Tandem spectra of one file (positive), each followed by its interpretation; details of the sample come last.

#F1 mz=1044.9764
1044.9788 100 = precursor
1041.6174 1
1027.9567 1 = C67H127O6+ (NH3 lost)
880.7361 1
799.7485 1
773.7316 13 = C50H95NO4+•
771.7156 9 = C50H93NO4+•
747.7167 7
745.7007 19 = C48H91NO4+•
743.6827 1
603.5305 5
577.5165 1
575.4986 13
549.4832 1
547.4699 1
521.4543 1
Annotation: Level 4: C67H130NO6+. RT 12.5 min.

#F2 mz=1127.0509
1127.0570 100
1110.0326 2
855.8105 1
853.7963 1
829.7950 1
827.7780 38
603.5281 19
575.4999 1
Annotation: Unassigned. RT 13.3 min.

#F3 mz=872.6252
872.6299 50 = precursor
869.8658 2
855.7336 2
687.6238 100
601.5131 6
599.4988 4
575.4991 10
573.4824 6
184.0732 17 = C5H15NO4P+
Annotation: [M+H]+ of PS 42:2, C48H90NO10P. RT 17.9 min.

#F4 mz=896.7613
896.7565 100
893.8768 3
879.7395 14 = C57H99O6+ (NH3 lost)
861.7114 2
859.8812 2
836.6136 2
836.5668 1
809.6090 1
792.4512 2
778.3766 2
711.6251 8 = C47H83O4+
689.6443 13 = C45H85O4+
672.7816 2
601.5392 1 = C36H73O6+
601.5117 3 = C38H67NO4+•
599.4987 20
597.4803 7 = C38H63NO4+•
577.5059 2
575.4965 1
425.3956 2
261.2271 1
207.9968 11
Annotation: Precursor ion composition C57H102NO6+; no structure assigned. RT 13.8 min.

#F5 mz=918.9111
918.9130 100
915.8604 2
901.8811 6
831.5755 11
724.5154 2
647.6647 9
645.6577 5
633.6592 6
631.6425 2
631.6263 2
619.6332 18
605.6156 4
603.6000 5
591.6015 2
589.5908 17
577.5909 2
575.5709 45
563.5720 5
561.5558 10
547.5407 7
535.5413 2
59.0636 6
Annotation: Not annotated. RT 12.5 min.

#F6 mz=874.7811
874.7772 100 = precursor
857.7759 1
857.7426 3
839.7446 1
689.6373 70 = C44H83NO4+•
687.6133 1
603.5274 10 = C38H69NO4+•
602.5147 1
601.5166 27 = C39H69O4+
600.4968 1
577.5145 24
576.5045 2
575.4991 40
574.4997 1
573.4841 1
352.2831 1
339.2865 1
263.2348 1
184.0694 1
Annotation: The ion is best explained as C55H104NO6+. RT 17.0 min.

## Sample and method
Source given for the study: Mus musculus
Material: Sciatic Nerve
Genotype: db/m control
Health: control
Method: positive ion mode
Data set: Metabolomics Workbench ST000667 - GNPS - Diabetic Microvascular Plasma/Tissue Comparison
